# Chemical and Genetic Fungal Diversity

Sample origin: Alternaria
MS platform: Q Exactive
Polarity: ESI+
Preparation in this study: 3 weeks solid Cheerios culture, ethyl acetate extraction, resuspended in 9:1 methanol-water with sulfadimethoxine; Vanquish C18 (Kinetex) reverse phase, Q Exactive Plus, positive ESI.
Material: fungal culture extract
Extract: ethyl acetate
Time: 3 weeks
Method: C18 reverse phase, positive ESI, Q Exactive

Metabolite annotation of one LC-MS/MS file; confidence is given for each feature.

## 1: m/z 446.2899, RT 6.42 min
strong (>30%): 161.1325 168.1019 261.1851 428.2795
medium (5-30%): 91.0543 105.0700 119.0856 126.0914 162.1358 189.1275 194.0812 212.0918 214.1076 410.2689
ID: Composition C26H40NO5+; not identified further. Confidence 0.98.
Peak formulas, by exact mass: 428.2795 C26H38NO4+ (H2O lost); 410.2689 C26H36NO3+ (2 H2O lost); 261.1851 C17H25O2+; 214.1076 C10H16NO4+; 212.0918 C10H14NO4+; 194.0812 C10H12NO3+; 189.1275 C13H17O+; 168.1019 C9H14NO2+; 161.1325 C12H17+; 126.0914 C7H12NO+; 119.0856 C9H11+; 105.0700 C8H9+; 91.0543 C7H7+

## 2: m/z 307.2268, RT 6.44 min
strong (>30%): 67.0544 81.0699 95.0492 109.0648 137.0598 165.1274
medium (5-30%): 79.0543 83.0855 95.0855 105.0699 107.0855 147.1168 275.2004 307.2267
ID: Composition C19H31O3+; not identified further. Confidence 1.00.
Peak formulas, by exact mass: 307.2267 C19H31O3+ precursor; 275.2004 C18H27O2+ (CH4O lost); 165.1274 C11H17O+; 147.1168 C11H15+; 137.0598 C8H9O2+; 109.0648 C7H9O+; 107.0855 C8H11+; 105.0699 C8H9+; 95.0855 C7H11+; 95.0492 C6H7O+; 83.0855 C6H11+; 81.0699 C6H9+; 79.0543 C6H7+; 67.0544 C5H7+

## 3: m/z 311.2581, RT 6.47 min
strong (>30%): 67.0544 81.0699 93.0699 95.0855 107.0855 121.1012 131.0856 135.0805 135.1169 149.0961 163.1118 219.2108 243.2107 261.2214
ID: Composition C19H35O3+; not identified further. Confidence 1.00.
Peak formulas, by exact mass: 261.2214 C18H29O+ (CH6O2 lost); 243.2107 C18H27+ (CH8O3 lost); 219.2108 C16H27+ (C3H8O3 lost); 163.1118 C11H15O+; 149.0961 C10H13O+; 135.1169 C10H15+; 135.0805 C9H11O+; 131.0856 C10H11+; 121.1012 C9H13+; 107.0855 C8H11+; 95.0855 C7H11+; 93.0699 C7H9+; 81.0699 C6H9+; 67.0544 C5H7+

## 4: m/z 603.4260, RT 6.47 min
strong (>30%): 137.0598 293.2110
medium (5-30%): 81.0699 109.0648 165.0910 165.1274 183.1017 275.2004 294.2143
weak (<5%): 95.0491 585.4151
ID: Ion formula probably C36H59O7+. Confidence 0.77.
Peak formulas, by exact mass: 585.4151 C36H57O6+ (H2O lost); 293.2110 C18H29O3+; 275.2004 C18H27O2+; 183.1017 C10H15O3+; 165.1274 C11H17O+; 165.0910 C10H13O2+; 137.0598 C8H9O2+; 109.0648 C7H9O+; 95.0491 C6H7O+; 81.0699 C6H9+

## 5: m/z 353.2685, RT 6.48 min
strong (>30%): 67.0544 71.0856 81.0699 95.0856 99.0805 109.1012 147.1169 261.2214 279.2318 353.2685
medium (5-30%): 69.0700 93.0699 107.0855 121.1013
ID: Composition C21H37O4+; not identified further. Confidence 1.00.
Peak formulas, by exact mass: 353.2685 C21H37O4+ precursor; 279.2318 C18H31O2+ (C3H6O2 lost); 261.2214 C18H29O+ (C3H8O3 lost); 147.1169 C11H15+; 121.1013 C9H13+; 109.1012 C8H13+; 107.0855 C8H11+; 99.0805 C6H11O+; 95.0856 C7H11+; 93.0699 C7H9+; 81.0699 C6H9+; 71.0856 C5H11+; 69.0700 C5H9+; 67.0544 C5H7+

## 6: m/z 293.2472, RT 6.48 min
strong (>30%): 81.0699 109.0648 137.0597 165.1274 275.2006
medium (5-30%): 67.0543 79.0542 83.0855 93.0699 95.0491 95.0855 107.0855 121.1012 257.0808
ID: Composition C19H33O2+; not identified further. Confidence 0.99.
Peak formulas, by exact mass: 165.1274 C11H17O+; 137.0597 C8H9O2+; 121.1012 C9H13+; 109.0648 C7H9O+; 107.0855 C8H11+; 95.0855 C7H11+; 95.0491 C6H7O+; 93.0699 C7H9+; 83.0855 C6H11+; 81.0699 C6H9+; 79.0542 C6H7+; 67.0543 C5H7+

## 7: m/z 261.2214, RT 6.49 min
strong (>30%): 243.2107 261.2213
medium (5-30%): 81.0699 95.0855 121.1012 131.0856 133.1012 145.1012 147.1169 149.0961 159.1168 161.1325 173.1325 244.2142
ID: Composition C18H29O+; not identified further. May be an in-source fragment. Confidence 1.00.
Peak formulas, by exact mass: 261.2213 C18H29O+ precursor; 243.2107 C18H27+ (H2O lost); 173.1325 C13H17+ (C5H12O lost); 161.1325 C12H17+; 159.1168 C12H15+; 149.0961 C10H13O+; 147.1169 C11H15+; 145.1012 C11H13+; 133.1012 C10H13+; 131.0856 C10H11+; 121.1012 C9H13+; 95.0855 C7H11+; 81.0699 C6H9+

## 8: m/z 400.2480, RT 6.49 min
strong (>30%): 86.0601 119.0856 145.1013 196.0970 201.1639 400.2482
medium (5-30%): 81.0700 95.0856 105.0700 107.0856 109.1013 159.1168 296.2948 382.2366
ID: Tentative: Altersetin (C24H33NO4, [M+H]+), C(=CC=CC)C1C=CC2CC(C)CCC2C1(C)C(O)=C1C(=O)C(C(C)O)N=C1O, or a close isomer. Could also be CC=CC=CC1C=CC2CC(C)CCC2C1(C)C(=O)c1c(O)[nH]c(C(C)O)c1O.
Peak formulas, by exact mass: 400.2482 C24H34NO4+ precursor; 382.2366 C24H32NO3+ (H2O lost); 201.1639 C15H21+; 196.0970 C10H14NO3+; 159.1168 C12H15+; 145.1013 C11H13+; 119.0856 C9H11+; 109.1013 C8H13+; 107.0856 C8H11+; 105.0700 C8H9+; 95.0856 C7H11+; 81.0700 C6H9+

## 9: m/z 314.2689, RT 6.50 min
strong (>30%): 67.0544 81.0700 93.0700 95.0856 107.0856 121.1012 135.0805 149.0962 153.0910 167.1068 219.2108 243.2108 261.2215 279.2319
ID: Likely formula C18H32O3 ([M+NH4]+, ion C18H36NO3+). Confidence 0.99.
Peak formulas, by exact mass: 279.2319 C18H31O2+ (H2O + NH3 lost); 261.2215 C18H29O+ (2 H2O + NH3 lost); 243.2108 C18H27+ (H9NO3 lost); 219.2108 C16H27+ (C2H9NO3 lost); 167.1068 C10H15O2+; 153.0910 C9H13O2+; 149.0962 C10H13O+; 135.0805 C9H11O+; 121.1012 C9H13+; 107.0856 C8H11+; 95.0856 C7H11+; 93.0700 C7H9+; 81.0700 C6H9+; 67.0544 C5H7+

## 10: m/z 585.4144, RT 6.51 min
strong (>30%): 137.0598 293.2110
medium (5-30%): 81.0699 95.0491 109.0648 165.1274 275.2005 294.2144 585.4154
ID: Composition C36H57O6+; not identified further. Confidence 0.96.
Peak formulas, by exact mass: 585.4154 C36H57O6+ precursor; 293.2110 C18H29O3+; 275.2005 C18H27O2+; 165.1274 C11H17O+; 137.0598 C8H9O2+; 109.0648 C7H9O+; 95.0491 C6H7O+; 81.0699 C6H9+

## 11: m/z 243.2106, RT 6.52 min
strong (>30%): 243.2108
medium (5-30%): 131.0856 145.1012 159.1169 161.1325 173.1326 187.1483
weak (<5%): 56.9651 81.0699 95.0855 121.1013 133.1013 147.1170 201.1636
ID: Composition C18H27+; not identified further. Confidence 1.00.
Peak formulas, by exact mass: 243.2108 C18H27+ precursor; 201.1636 C15H21+ (C3H6 lost); 187.1483 C14H19+ (C4H8 lost); 173.1326 C13H17+ (C5H10 lost); 161.1325 C12H17+ (C6H10 lost); 159.1169 C12H15+ (C6H12 lost); 147.1170 C11H15+ (C7H12 lost); 145.1012 C11H13+ (C7H14 lost); 133.1013 C10H13+; 131.0856 C10H11+; 121.1013 C9H13+; 95.0855 C7H11+; 81.0699 C6H9+

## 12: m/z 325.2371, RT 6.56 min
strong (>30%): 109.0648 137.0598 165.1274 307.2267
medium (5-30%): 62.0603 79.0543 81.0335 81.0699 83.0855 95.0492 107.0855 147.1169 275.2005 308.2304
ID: Composition C19H33O4+; not identified further. Confidence 0.95.
Peak formulas, by exact mass: 307.2267 C19H31O3+ (H2O lost); 275.2005 C18H27O2+ (CH6O2 lost); 165.1274 C11H17O+; 147.1169 C11H15+; 137.0598 C8H9O2+; 109.0648 C7H9O+; 107.0855 C8H11+; 95.0492 C6H7O+; 83.0855 C6H11+; 81.0699 C6H9+; 81.0335 C5H5O+; 79.0543 C6H7+

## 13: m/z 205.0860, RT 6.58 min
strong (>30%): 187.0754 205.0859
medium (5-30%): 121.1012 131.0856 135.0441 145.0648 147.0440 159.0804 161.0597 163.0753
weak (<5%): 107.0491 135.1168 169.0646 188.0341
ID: Composition C12H13O3+; not identified further. Confidence 1.00.
Peak formulas, by exact mass: 205.0859 C12H13O3+ precursor; 187.0754 C12H11O2+ (H2O lost); 169.0646 C12H9O+ (2 H2O lost); 163.0753 C10H11O2+ (C2H2O lost); 161.0597 C10H9O2+ (C2H4O lost); 159.0804 C11H11O+ (CH2O2 lost); 147.0440 C9H7O2+ (C3H6O lost); 145.0648 C10H9O+ (C2H4O2 lost); 135.0441 C8H7O2+ (C4H6O lost); 131.0856 C10H11+ (C2H2O3 lost); 121.1012 C9H13+ (C3O3 lost); 107.0491 C7H7O+ (C5H6O2 lost)

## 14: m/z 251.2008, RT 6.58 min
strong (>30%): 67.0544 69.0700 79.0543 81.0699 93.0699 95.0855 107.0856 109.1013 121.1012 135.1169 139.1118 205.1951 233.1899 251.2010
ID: Composition C16H27O2+; not identified further. Confidence 1.00.
Peak formulas, by exact mass: 251.2010 C16H27O2+ precursor; 233.1899 C16H25O+ (H2O lost); 205.1951 C15H25+ (CH2O2 lost); 139.1118 C9H15O+; 135.1169 C10H15+; 121.1012 C9H13+; 109.1013 C8H13+; 107.0856 C8H11+; 95.0855 C7H11+; 93.0699 C7H9+; 81.0699 C6H9+; 79.0543 C6H7+; 69.0700 C5H9+; 67.0544 C5H7+

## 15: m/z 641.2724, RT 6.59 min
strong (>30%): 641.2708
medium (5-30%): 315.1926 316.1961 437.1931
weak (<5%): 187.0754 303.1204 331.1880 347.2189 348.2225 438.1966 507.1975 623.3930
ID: Unassigned.

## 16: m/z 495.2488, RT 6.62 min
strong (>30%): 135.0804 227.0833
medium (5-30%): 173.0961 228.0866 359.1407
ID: Likely formula C27H39ClO6 ([M+H]+, ion C27H40ClO6+). Class: Benzene and substituted derivatives. Confidence 0.97.
Possible structures for C27H39ClO6 [M+H]+ (probability): CCCCOCCOCC(O)COc1ccc(C(C)(C)c2ccc(OCC(O)CCl)cc2)cc1 (in silico): 0.22; not listed: 0.78
Peak formulas, by exact mass: 227.0833 C12H16ClO2+; 173.0961 C12H13O+; 135.0804 C9H11O+

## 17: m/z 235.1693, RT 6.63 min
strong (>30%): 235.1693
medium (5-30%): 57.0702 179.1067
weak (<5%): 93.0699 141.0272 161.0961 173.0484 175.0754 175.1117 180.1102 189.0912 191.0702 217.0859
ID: Likely formula C15H22O2 ([M+H]+, ion C15H23O2+). Confidence 0.95.
Possible structures for C15H22O2 [M+H]+ (probability): 3,5-Ditert-butyl-4-hydroxybenzaldehyde, CC(C)(C)c1cc(C=O)cc(C(C)(C)C)c1O: 0.38; 3,5-Di-tert-butylsalicylaldehyde, CC(C)(C)c1cc(C=O)c(O)c(C(C)(C)C)c1: 0.19; 3,5-Di-tert-butylbenzoic acid, CC(C)(C)c1cc(C(=O)O)cc(C(C)(C)C)c1: 0.04; not listed: 0.39
Peak formulas, by exact mass: 235.1693 C15H23O2+ precursor; 179.1067 C11H15O2+ (C4H8 lost); 175.1117 C12H15O+ (C3H8O lost); 161.0961 C11H13O+ (C4H10O lost); 93.0699 C7H9+; 57.0702 C4H9+

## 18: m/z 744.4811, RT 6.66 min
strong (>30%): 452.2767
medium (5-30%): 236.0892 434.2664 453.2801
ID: No annotation.

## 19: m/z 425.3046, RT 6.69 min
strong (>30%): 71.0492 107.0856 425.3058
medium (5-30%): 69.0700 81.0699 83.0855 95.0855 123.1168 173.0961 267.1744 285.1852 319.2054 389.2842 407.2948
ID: Composition C28H41O3+; not identified further. Confidence 0.93.
Peak formulas, by exact mass: 425.3058 C28H41O3+ precursor; 407.2948 C28H39O2+ (H2O lost); 389.2842 C28H37O+ (2 H2O lost); 285.1852 C19H25O2+; 267.1744 C19H23O+; 173.0961 C12H13O+; 123.1168 C9H15+; 107.0856 C8H11+; 95.0855 C7H11+; 83.0855 C6H11+; 81.0699 C6H9+; 71.0492 C4H7O+; 69.0700 C5H9+

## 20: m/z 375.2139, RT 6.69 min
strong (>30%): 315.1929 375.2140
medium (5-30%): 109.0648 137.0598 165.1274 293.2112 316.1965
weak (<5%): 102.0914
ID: Likely formula C20H32O5 ([M+Na]+, ion C20H32NaO5+). Confidence 0.96.
Possible structures for C20H32O5 [M+Na]+ (probability): CC(=O)OC1C(O)C2C(C)(C)CCCC2(C)C2C(=O)CC(C)OC12C: 0.10; 4-O-acetyl hygrophorone C12, CCCCCCCCCCCCC(=O)C1(O)C(=O)C=CC1OC(C)=O: 0.05; not listed: 0.85
Peak formulas, by exact mass: 375.2140 C20H32NaO5+ precursor; 315.1929 C18H28NaO3+ (C2H4O2 lost); 293.2112 C18H29O3+ (C2H3NaO2 lost); 165.1274 C11H17O+; 137.0598 C8H9O2+; 109.0648 C7H9O+

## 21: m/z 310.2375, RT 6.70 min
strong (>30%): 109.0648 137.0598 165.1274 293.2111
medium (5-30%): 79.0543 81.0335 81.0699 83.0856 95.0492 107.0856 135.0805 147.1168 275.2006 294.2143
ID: Composition C18H32NO3+; not identified further. Confidence 0.99.
Peak formulas, by exact mass: 293.2111 C18H29O3+ (NH3 lost); 275.2006 C18H27O2+ (H2O + NH3 lost); 165.1274 C11H17O+; 147.1168 C11H15+; 137.0598 C8H9O2+; 135.0805 C9H11O+; 109.0648 C7H9O+; 107.0856 C8H11+; 95.0492 C6H7O+; 83.0856 C6H11+; 81.0699 C6H9+; 81.0335 C5H5O+; 79.0543 C6H7+

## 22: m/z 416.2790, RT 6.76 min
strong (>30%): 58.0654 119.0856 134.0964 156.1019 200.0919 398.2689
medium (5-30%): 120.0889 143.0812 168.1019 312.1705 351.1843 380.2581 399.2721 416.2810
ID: Likely formula C25H37NO4 ([M+H]+, ion C25H38NO4+). Confidence 0.96.
Possible structures for C25H37NO4 [M+H]+ (probability): CC1CC(C)C2C(C=CC(C3(C)OC3C)C2C(=O)C2=C(O)C(C(C)C)N(C)C2=O)C1: 0.27; not listed: 0.73
Peak formulas, by exact mass: 416.2810 C25H38NO4+ precursor; 398.2689 C25H36NO3+ (H2O lost); 380.2581 C25H34NO2+ (2 H2O lost); 200.0919 C9H14NO4+; 168.1019 C9H14NO2+; 156.1019 C8H14NO2+; 134.0964 C9H12N+; 119.0856 C9H11+; 58.0654 C3H8N+

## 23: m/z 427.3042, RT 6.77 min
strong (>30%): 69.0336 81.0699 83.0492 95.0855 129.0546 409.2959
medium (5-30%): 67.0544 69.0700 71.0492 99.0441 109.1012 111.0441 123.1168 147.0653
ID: Composition C24H43O6+; not identified further. Class: Fatty Acyls. Confidence 0.96.
Possible structures (probability): CCCCCC=CCC=CCCCCCCCC(=O)OC(CO)C1OCC(O)C1O as [M+H]+: 0.09; CCCCCCC(O)CC=CCCCCCCCC(=O)OC(CO)C1OCC(O)C1O as [M+H-H2O]+: 0.04; not listed: 0.87
Peak formulas, by exact mass: 409.2959 C24H41O5+ (H2O lost); 147.0653 C6H11O4+; 129.0546 C6H9O3+; 123.1168 C9H15+; 111.0441 C6H7O2+; 109.1012 C8H13+; 99.0441 C5H7O2+; 95.0855 C7H11+; 83.0492 C5H7O+; 81.0699 C6H9+; 71.0492 C4H7O+; 69.0700 C5H9+; 69.0336 C4H5O+; 67.0544 C5H7+

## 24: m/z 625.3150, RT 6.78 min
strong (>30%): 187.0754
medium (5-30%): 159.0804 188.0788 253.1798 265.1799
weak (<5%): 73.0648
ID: Not annotated.

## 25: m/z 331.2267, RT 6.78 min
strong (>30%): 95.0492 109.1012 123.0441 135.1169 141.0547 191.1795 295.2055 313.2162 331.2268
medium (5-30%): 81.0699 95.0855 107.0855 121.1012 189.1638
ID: Likely formula C21H30O3 ([M+H]+, ion C21H31O3+). Confidence 0.89.
Peak formulas, by exact mass: 331.2268 C21H31O3+ precursor; 313.2162 C21H29O2+ (H2O lost); 295.2055 C21H27O+ (2 H2O lost); 191.1795 C14H23+; 189.1638 C14H21+; 141.0547 C7H9O3+; 135.1169 C10H15+; 123.0441 C7H7O2+; 121.1012 C9H13+; 109.1012 C8H13+; 107.0855 C8H11+; 95.0855 C7H11+; 95.0492 C6H7O+; 81.0699 C6H9+

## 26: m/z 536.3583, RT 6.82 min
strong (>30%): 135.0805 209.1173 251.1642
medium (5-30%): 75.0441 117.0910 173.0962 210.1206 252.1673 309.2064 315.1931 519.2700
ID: Likely formula C30H46O7 ([M+NH4]+, ion C30H50NO7+). Class: Benzene and substituted derivatives. Confidence 0.97.
Peak formulas, by exact mass: 309.2064 C18H29O4+; 251.1642 C15H23O3+; 209.1173 C12H17O3+; 173.0962 C12H13O+; 135.0805 C9H11O+; 117.0910 C6H13O2+; 75.0441 C3H7O2+

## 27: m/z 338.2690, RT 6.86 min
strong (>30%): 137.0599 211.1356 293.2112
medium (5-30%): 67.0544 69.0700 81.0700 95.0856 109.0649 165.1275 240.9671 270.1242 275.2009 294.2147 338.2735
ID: Composition C20H36NO3+; not identified further. Confidence 0.99.
Peak formulas, by exact mass: 293.2112 C18H29O3+ (C2H7N lost); 275.2009 C18H27O2+ (C2H9NO lost); 165.1275 C11H17O+; 137.0599 C8H9O2+; 109.0649 C7H9O+; 95.0856 C7H11+; 81.0700 C6H9+; 69.0700 C5H9+; 67.0544 C5H7+

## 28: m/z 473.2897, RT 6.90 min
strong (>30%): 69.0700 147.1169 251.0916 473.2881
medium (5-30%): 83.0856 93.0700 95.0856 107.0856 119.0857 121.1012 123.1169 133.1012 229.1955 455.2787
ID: Composition C28H41O6+; not identified further. Confidence 0.99.
Peak formulas, by exact mass: 473.2881 C28H41O6+ precursor; 455.2787 C28H39O5+ (H2O lost); 251.0916 C13H15O5+; 229.1955 C17H25+; 147.1169 C11H15+; 133.1012 C10H13+; 123.1169 C9H15+; 121.1012 C9H13+; 119.0857 C9H11+; 107.0856 C8H11+; 95.0856 C7H11+; 93.0700 C7H9+; 83.0856 C6H11+; 69.0700 C5H9+

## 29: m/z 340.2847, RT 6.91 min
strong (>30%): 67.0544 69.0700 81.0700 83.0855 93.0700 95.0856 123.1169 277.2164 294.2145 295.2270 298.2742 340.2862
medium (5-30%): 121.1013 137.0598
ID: Composition C20H38NO3+; not identified further. Confidence 1.00.
Peak formulas, by exact mass: 340.2862 C20H38NO3+ precursor; 298.2742 C18H36NO2+ (C2H2O lost); 295.2270 C18H31O3+ (C2H7N lost); 277.2164 C18H29O2+ (C2H9NO lost); 137.0598 C8H9O2+; 123.1169 C9H15+; 121.1013 C9H13+; 95.0856 C7H11+; 93.0700 C7H9+; 83.0855 C6H11+; 81.0700 C6H9+; 69.0700 C5H9+; 67.0544 C5H7+

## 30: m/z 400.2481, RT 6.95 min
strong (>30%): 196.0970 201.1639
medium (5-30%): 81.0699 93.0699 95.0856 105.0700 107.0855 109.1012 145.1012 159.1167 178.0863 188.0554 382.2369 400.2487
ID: [M+H]+ of C24H33NO4. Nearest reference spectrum Altersetin, C12C=CC(C=CC=CC)C(C)(C(O)=C3C(=O)C(C(C)O)N=C3O)C1CCC(C)C2; the fit is partial, so an isomer is as likely. Could also be CC=CC=CC1C=CC2CC(C)CCC2C1(C)C(=O)c1c(O)[nH]c(C(C)O)c1O. Belongs to Organoheterocyclic compounds / Pyrrolines.
Peak formulas, by exact mass: 400.2487 C24H34NO4+ precursor; 382.2369 C24H32NO3+ (H2O lost); 201.1639 C15H21+; 196.0970 C10H14NO3+; 178.0863 C10H12NO2+; 159.1167 C12H15+; 145.1012 C11H13+; 109.1012 C8H13+; 107.0855 C8H11+; 105.0700 C8H9+; 95.0856 C7H11+; 93.0699 C7H9+; 81.0699 C6H9+

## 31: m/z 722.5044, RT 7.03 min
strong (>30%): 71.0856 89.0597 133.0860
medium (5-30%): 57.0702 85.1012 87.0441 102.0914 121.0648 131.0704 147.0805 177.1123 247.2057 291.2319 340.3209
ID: Composition C37H72NO12+; not identified further. Class: Phenol ethers. Confidence 0.98.
Peak formulas, by exact mass: 340.3209 C21H42NO2+; 291.2319 C19H31O2+; 247.2057 C17H27O+; 177.1123 C8H17O4+; 147.0805 C10H11O+; 133.0860 C6H13O3+; 131.0704 C6H11O3+; 121.0648 C8H9O+; 89.0597 C4H9O2+; 87.0441 C4H7O2+; 85.1012 C6H13+; 71.0856 C5H11+; 57.0702 C4H9+

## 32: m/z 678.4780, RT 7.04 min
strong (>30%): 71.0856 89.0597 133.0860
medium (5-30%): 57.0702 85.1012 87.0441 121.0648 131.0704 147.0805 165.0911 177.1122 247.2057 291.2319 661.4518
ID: Composition C35H68NO11+; not identified further. Class: Phenol ethers. Confidence 0.99.
Peak formulas, by exact mass: 661.4518 C35H65O11+ (NH3 lost); 291.2319 C19H31O2+; 247.2057 C17H27O+; 177.1122 C8H17O4+; 165.0911 C10H13O2+; 147.0805 C10H11O+; 133.0860 C6H13O3+; 131.0704 C6H11O3+; 121.0648 C8H9O+; 89.0597 C4H9O2+; 87.0441 C4H7O2+; 85.1012 C6H13+; 71.0856 C5H11+; 57.0702 C4H9+

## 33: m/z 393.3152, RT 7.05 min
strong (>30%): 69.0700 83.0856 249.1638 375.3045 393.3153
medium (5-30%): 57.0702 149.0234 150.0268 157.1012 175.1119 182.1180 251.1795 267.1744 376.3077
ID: Composition C28H41O+; not identified further. Class: Steroids and steroid derivatives. Confidence 0.96.
Peak formulas, by exact mass: 393.3153 C28H41O+ precursor; 375.3045 C28H39+ (H2O lost); 267.1744 C19H23O+; 251.1795 C19H23+; 249.1638 C19H21+; 175.1119 C12H15O+; 157.1012 C12H13+; 83.0856 C6H11+; 69.0700 C5H9+; 57.0702 C4H9+
